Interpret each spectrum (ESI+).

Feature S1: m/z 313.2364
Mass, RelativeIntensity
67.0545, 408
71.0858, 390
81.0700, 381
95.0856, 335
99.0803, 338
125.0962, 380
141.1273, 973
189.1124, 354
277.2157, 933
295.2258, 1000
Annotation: The ion is C18H33O4+. tR 4.7 min.
Chance of each structure for C18H32O4 [M+H]+: 8% CCCCCC(=O)CCCC(=O)CCCCCCCC(=O)O (in silico); 92% none of these
Annotated peaks: 67.0545: C5H7+; 71.0858: C5H11+; 81.0700: C6H9+; 95.0856: C7H11+; 99.0803: C6H11O+; 125.0962: C8H13O+; 141.1273: C9H17O+; 189.1124: C9H17O4+; 277.2157: C18H29O2+; 295.2258: C18H31O3+

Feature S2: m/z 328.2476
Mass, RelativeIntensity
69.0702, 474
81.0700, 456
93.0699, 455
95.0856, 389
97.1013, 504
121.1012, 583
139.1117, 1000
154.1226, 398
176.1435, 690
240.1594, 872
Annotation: Best ion formula, uncertain: C18H34NO4+. tR 4.8 min.
Annotated peaks: 69.0702: C5H9+; 81.0700: C6H9+; 93.0699: C7H9+; 95.0856: C7H11+; 97.1013: C7H13+; 121.1012: C9H13+; 139.1117: C9H15O+; 154.1226: C9H16NO+; 176.1435: C12H18N+; 240.1594: C13H22NO3+

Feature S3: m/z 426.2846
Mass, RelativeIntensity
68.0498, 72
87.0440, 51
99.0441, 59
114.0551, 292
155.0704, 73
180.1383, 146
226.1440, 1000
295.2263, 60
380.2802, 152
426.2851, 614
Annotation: Best ion formula, uncertain: C23H40NO6+. tR 4.8 min.
Annotated peaks: 68.0498: C4H6N+; 87.0440: C4H7O2+; 99.0441: C5H7O2+; 114.0551: C5H8NO2+; 155.0704: C8H11O3+; 180.1383: C11H18NO+; 226.1440: C12H20NO3+; 295.2263: C18H31O3+; 380.2802: C22H38NO4+; 426.2851: C23H40NO6+ precursor

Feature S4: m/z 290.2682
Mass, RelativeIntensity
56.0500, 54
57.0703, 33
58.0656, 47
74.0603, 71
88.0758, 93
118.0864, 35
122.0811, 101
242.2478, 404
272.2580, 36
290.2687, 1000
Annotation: Ion C16H36NO3+, likely [M+H]+ of C16H35NO3; structure open. Likely class: Organonitrogen compounds. tR 5.0 min.
Chance of each structure for C16H35NO3 [M+H]+: 49% N,N-bis(2-hydroxyethyl)dodecan-1-amine oxide, CCCCCCCCCCCC[N+]([O-])(CCO)CCO; 51% none of these
Annotated peaks: 56.0500: C3H6N+; 57.0703: C4H9+; 58.0656: C3H8N+; 74.0603: C3H8NO+; 88.0758: C4H10NO+; 118.0864: C5H12NO2+; 122.0811: C4H12NO3+; 242.2478: C15H32NO+; 272.2580: C16H34NO2+; 290.2687: C16H36NO3+ precursor

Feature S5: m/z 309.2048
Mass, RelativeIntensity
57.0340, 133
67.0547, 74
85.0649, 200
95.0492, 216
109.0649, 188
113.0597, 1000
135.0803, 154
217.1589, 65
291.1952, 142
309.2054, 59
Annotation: The ion is C18H29O4+. tR 5.0 min.
Annotated peaks: 57.0340: C3H5O+; 67.0547: C5H7+; 85.0649: C5H9O+; 95.0492: C6H7O+; 109.0649: C7H9O+; 113.0597: C6H9O2+; 135.0803: C9H11O+; 217.1589: C15H21O+; 291.1952: C18H27O3+; 309.2054: C18H29O4+ precursor

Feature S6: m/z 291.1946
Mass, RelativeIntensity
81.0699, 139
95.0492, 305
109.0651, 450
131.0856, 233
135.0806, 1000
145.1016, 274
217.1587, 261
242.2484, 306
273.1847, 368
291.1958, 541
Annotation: The ion is C18H27O3+. tR 5.1 min.
Annotated peaks: 81.0699: C6H9+; 95.0492: C6H7O+; 109.0651: C7H9O+; 131.0856: C10H11+; 135.0806: C9H11O+; 145.1016: C11H13+; 217.1587: C15H21O+; 273.1847: C18H25O2+; 291.1958: C18H27O3+ precursor

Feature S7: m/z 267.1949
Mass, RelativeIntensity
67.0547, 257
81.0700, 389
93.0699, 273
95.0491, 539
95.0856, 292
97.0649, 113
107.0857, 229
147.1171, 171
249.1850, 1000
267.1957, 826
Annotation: The ion is C16H27O3+. tR 5.1 min.
Annotated peaks: 67.0547: C5H7+; 81.0700: C6H9+; 93.0699: C7H9+; 95.0491: C6H7O+; 95.0856: C7H11+; 97.0649: C6H9O+; 107.0857: C8H11+; 147.1171: C11H15+; 249.1850: C16H25O2+; 267.1957: C16H27O3+ precursor

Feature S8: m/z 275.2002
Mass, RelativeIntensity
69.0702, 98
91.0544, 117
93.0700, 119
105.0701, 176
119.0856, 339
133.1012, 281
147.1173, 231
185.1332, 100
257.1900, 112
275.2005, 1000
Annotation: The ion is C18H27O2+. Likely class: Fatty Acyls. tR 5.2 min.
Annotated peaks: 69.0702: C5H9+; 91.0544: C7H7+; 93.0700: C7H9+; 105.0701: C8H9+; 119.0856: C9H11+; 133.1012: C10H13+; 147.1173: C11H15+; 185.1332: C14H17+; 257.1900: C18H25O+; 275.2005: C18H27O2+ precursor

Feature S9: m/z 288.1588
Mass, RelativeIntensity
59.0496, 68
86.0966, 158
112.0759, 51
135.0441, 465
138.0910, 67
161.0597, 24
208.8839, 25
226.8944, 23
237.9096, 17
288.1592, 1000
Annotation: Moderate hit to Piperanine, O=C(C=CCCc1ccc2c(c1)OCO2)N1CCCCC1; C17H21NO3 as [M+H]+. The formula is firmer than the structure. Compound class: Organoheterocyclic compounds > Benzodioxoles. tR 5.2 min.
Annotated peaks: 86.0966: C5H12N+; 112.0759: C6H10NO+; 135.0441: C8H7O2+; 138.0910: C8H12NO+; 161.0597: C10H9O2+; 288.1592: C17H22NO3+ precursor

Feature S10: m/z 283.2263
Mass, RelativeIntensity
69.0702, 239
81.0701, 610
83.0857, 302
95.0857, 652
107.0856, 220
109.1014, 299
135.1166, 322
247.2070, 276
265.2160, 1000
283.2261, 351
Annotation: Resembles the [M+H-H2O]+ spectrum of FA 16:1 (m/z 237.2213); the precursor differs by +CH2O2. 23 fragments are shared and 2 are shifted. Ion formula C17H31O3+. The scaffold is a hypothesis. tR 5.2 min.
Annotated peaks: 69.0702: C5H9+; 81.0701: C6H9+; 83.0857: C6H11+; 95.0857: C7H11+; 107.0856: C8H11+; 109.1014: C8H13+; 135.1166: C10H15+; 265.2160: C17H29O2+; 283.2261: C17H31O3+ precursor

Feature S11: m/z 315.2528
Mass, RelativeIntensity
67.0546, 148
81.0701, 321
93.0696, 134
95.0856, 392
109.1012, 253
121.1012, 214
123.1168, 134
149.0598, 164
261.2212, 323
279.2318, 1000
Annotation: Ion C18H35O4+, likely [M+H]+ of C18H34O4; structure open. tR 5.3 min.
Chance of each structure for C18H34O4 [M+H]+: 10% 18-hydroxy-(9,10)-epoxy-octadecanoate, O=C(O)CCCCCCCC1OC1CCCCCCCCO; 90% none of these
Annotated peaks: 67.0546: C5H7+; 81.0701: C6H9+; 93.0696: C7H9+; 95.0856: C7H11+; 109.1012: C8H13+; 121.1012: C9H13+; 123.1168: C9H15+; 261.2212: C18H29O+; 279.2318: C18H31O2+

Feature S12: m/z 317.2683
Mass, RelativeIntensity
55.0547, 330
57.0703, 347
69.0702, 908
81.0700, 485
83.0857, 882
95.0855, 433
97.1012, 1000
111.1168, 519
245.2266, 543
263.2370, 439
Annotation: Ion C18H37O4+, likely [M+H]+ of C18H36O4; structure open. Likely class: Fatty Acyls. tR 5.3 min.
Annotated peaks: 55.0547: C4H7+; 57.0703: C4H9+; 69.0702: C5H9+; 81.0700: C6H9+; 83.0857: C6H11+; 95.0855: C7H11+; 97.1012: C7H13+; 111.1168: C8H15+; 245.2266: C18H29+; 263.2370: C18H31O+

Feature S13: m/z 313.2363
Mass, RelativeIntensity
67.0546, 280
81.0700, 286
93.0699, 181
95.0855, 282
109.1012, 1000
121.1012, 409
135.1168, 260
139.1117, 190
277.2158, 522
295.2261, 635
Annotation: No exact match. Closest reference: FA 18:2;O3 ([M+H-H2O]+ 311.2217), shifted by +2.0157 (+H2). (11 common, 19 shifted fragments) Ion formula C18H33O4+. The formula is firmer than the structure. tR 5.4 min.
Annotated peaks: 67.0546: C5H7+; 81.0700: C6H9+; 93.0699: C7H9+; 95.0855: C7H11+; 109.1012: C8H13+; 121.1012: C9H13+; 135.1168: C10H15+; 139.1117: C9H15O+; 277.2158: C18H29O2+; 295.2261: C18H31O3+

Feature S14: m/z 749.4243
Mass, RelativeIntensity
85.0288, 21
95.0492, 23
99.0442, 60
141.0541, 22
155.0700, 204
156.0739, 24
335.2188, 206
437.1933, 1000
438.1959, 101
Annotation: No annotation. tR 5.5 min.

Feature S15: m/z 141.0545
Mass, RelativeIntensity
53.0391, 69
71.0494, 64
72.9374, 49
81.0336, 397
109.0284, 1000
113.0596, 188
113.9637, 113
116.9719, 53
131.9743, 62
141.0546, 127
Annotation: The ion is C7H9O3+. tR 5.5 min.
Annotated peaks: 53.0391: C4H5+; 71.0494: C4H7O+; 81.0336: C5H5O+; 109.0284: C6H5O2+; 113.0596: C6H9O2+; 141.0546: C7H9O3+ precursor

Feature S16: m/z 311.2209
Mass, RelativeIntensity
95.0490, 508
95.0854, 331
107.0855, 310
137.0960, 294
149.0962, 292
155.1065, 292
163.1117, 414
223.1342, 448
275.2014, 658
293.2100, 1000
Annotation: The ion is C18H31O4+. tR 5.6 min.
Annotated peaks: 95.0490: C6H7O+; 95.0854: C7H11+; 107.0855: C8H11+; 137.0960: C9H13O+; 149.0962: C10H13O+; 155.1065: C9H15O2+; 163.1117: C11H15O+; 275.2014: C18H27O2+; 293.2100: C18H29O3+

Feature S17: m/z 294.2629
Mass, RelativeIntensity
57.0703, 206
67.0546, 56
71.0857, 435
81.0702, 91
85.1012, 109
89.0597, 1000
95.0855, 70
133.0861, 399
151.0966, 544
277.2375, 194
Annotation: Ion C15H36NO4+, likely [M+NH4]+ of C15H32O4; structure open. Likely class: Organooxygen compounds. tR 5.8 min.
Chance of each structure for C15H32O4 [M+NH4]+: 49% 2-[2-(2-nonoxyethoxy)ethoxy]ethanol, CCCCCCCCCOCCOCCOCCO; 4% 2-[2-[2-(7-methyloctoxy)ethoxy]ethoxy]ethanol, CC(C)CCCCCCOCCOCCOCCO; 4% 2-[2-[2-(6-methyloctoxy)ethoxy]ethoxy]ethanol, CCC(C)CCCCCOCCOCCOCCO; 43% none of these
Annotated peaks: 57.0703: C4H9+; 67.0546: C5H7+; 71.0857: C5H11+; 81.0702: C6H9+; 85.1012: C6H13+; 95.0855: C7H11+; 151.0966: C6H15O4+; 277.2375: C15H33O4+

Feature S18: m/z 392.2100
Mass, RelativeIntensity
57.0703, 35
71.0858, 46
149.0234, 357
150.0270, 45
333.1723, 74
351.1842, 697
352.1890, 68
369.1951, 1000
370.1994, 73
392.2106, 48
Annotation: No confident match or formula. tR 5.9 min.

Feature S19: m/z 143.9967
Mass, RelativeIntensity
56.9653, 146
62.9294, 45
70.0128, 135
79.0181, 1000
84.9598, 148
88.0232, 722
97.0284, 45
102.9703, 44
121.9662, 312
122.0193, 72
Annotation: Unknown. tR 6.0 min.

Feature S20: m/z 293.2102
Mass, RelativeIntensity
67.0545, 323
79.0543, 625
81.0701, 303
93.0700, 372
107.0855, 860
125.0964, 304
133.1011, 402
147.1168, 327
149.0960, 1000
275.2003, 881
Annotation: Ion C18H29O3+, likely [M+H]+ of C18H28O3; structure open. tR 6.1 min.
Annotated peaks: 67.0545: C5H7+; 79.0543: C6H7+; 81.0701: C6H9+; 93.0700: C7H9+; 107.0855: C8H11+; 125.0964: C8H13O+; 133.1011: C10H13+; 147.1168: C11H15+; 149.0960: C10H13O+; 275.2003: C18H27O2+

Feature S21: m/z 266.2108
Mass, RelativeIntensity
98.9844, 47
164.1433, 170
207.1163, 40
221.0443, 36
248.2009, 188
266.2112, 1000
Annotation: The ion is C16H28NO2+. tR 6.3 min.
Chance of each structure for C16H27NO2 [M+H]+: 14% CC1CC2C(O)C(O)C3CCCN4CCCC2C34C1; 9% CC1CC23C4CCCN2CCCC3C(CC4O)C1O; 3% CC1CC2CC(O)C3CCCN4CC(O)CC2C34C1; 74% none of these
Annotated peaks: 164.1433: C11H18N+; 248.2009: C16H26NO+; 266.2112: C16H28NO2+ precursor

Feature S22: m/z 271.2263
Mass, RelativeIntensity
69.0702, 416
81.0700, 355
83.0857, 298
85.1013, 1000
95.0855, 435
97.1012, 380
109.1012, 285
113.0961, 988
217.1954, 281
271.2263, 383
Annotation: Ion C16H31O3+, likely [M+H]+ of C16H30O3; structure open. tR 6.3 min.
Chance of each structure for C16H30O3 [M+H]+: 30% 10-keto palmitic acid, CCCCCCC(=O)CCCCCCCCC(=O)O; 70% none of these
Annotated peaks: 69.0702: C5H9+; 81.0700: C6H9+; 83.0857: C6H11+; 85.1013: C6H13+; 95.0855: C7H11+; 97.1012: C7H13+; 109.1012: C8H13+; 113.0961: C7H13O+; 217.1954: C16H25+; 271.2263: C16H31O3+ precursor

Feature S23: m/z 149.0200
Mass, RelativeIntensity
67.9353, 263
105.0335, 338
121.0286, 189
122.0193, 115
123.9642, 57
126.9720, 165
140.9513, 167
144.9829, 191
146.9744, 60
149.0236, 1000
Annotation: No annotation. tR 6.6 min.

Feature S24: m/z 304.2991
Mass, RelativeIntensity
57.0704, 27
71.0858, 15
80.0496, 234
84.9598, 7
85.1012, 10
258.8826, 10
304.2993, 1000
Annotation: [M]+ of C21H38N: Cetylpyridinium, CCCCCCCCCCCCCCCC[n+]1ccccc1, or an isomer much like it. Likely class: Pyridines and derivatives. tR 6.7 min.
Chance of each structure for C21H38N [M]+: 98% Cetylpyridinium, CCCCCCCCCCCCCCCC[n+]1ccccc1; 2% none of these
Annotated peaks: 57.0704: C4H9+; 71.0858: C5H11+; 80.0496: C5H6N+; 85.1012: C6H13+; 304.2993: C21H38N+ precursor

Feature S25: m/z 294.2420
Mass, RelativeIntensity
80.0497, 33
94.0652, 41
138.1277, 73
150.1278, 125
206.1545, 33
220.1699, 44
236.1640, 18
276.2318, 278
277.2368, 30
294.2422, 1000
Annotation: Ion C18H32NO2+, likely [M+H]+ of C18H31NO2; structure open. tR 6.7 min.
Annotated peaks: 80.0497: C5H6N+; 94.0652: C6H8N+; 138.1277: C9H16N+; 150.1278: C10H16N+; 206.1545: C13H20NO+; 220.1699: C14H22NO+; 236.1640: C14H22NO2+; 276.2318: C18H30NO+; 294.2422: C18H32NO2+ precursor

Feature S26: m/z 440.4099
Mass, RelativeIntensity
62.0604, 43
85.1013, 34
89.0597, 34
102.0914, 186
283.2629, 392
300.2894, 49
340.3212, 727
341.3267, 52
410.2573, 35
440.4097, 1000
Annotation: Ion C27H54NO3+, likely [M+H]+ of C27H53NO3; structure open. Likely class: Fatty Acyls. tR 6.8 min.
Chance of each structure for C27H53NO3 [M+H]+: 20% CCCCCCCCCCCCCCCC(=O)OCCN1C(C)(C)CC(O)CC1(C)C (in silico); 80% none of these
Annotated peaks: 62.0604: C2H8NO+; 85.1013: C6H13+; 102.0914: C5H12NO+; 283.2629: C18H35O2+; 300.2894: C18H38NO2+; 340.3212: C21H42NO2+; 440.4097: C27H54NO3+ precursor

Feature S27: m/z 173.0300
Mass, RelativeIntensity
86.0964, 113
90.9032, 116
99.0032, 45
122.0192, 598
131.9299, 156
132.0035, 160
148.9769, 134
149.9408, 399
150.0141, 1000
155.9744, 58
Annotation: Not annotated. tR 7.0 min.

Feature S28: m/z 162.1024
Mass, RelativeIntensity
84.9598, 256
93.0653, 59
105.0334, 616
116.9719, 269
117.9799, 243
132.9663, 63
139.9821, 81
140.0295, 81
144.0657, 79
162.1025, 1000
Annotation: Not annotated. tR 7.2 min.

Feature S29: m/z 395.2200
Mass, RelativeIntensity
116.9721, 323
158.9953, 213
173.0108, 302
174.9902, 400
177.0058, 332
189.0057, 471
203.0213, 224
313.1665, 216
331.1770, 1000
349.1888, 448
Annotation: Unknown. tR 8.1 min.

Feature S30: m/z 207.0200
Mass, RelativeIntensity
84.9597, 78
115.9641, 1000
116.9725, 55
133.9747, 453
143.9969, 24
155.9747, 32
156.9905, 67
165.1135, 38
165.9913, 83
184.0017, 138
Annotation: Unknown. tR 8.3 min.

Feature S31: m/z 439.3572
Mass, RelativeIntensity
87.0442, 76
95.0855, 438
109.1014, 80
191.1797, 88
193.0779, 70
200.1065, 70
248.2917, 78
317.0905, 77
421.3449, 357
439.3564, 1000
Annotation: The ion is C30H47O2+. tR 8.7 min.
Annotated peaks: 87.0442: C4H7O2+; 95.0855: C7H11+; 109.1014: C8H13+; 191.1797: C14H23+; 421.3449: C30H45O+; 439.3564: C30H47O2+ precursor

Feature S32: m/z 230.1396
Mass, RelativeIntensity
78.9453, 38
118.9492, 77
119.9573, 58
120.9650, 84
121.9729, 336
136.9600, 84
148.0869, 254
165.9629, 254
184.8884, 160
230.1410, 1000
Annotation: Not annotated. tR 8.8 min.

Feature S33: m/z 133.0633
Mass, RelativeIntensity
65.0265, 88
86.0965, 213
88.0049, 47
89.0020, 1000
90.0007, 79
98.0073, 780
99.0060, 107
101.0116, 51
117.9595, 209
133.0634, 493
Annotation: Not annotated. tR 9.8 min.

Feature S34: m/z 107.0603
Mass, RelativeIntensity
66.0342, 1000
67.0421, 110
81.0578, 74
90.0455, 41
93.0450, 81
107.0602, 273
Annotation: The ion is C6H7N2+. tR 10.1 min.
Annotated peaks: 66.0342: C4H4N+; 93.0450: C5H5N2+; 107.0602: C6H7N2+ precursor

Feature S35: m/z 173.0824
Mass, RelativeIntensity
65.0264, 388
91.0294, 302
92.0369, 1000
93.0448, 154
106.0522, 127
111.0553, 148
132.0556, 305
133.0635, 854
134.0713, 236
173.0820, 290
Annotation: The ion is C9H9N4+. Possibly formed in the source. tR 11.6 min.
Annotated peaks: 65.0264: C4H3N+•; 91.0294: C5H3N2+; 92.0369: C5H4N2+•; 93.0448: C5H5N2+; 106.0522: C6H6N2+•; 132.0556: C7H6N3+; 133.0635: C7H7N3+•; 134.0713: C7H8N3+; 173.0820: C9H9N4+ precursor

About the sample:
Source: Homo sapiens
Mass spectrometer: Q Exactive
Preparation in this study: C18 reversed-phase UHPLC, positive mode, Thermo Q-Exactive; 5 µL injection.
This injection: time: 12:00; method: C18 reversed-phase, positive mode, Q Exactive
Study: SEED - - part 1 Jan 2018
Repository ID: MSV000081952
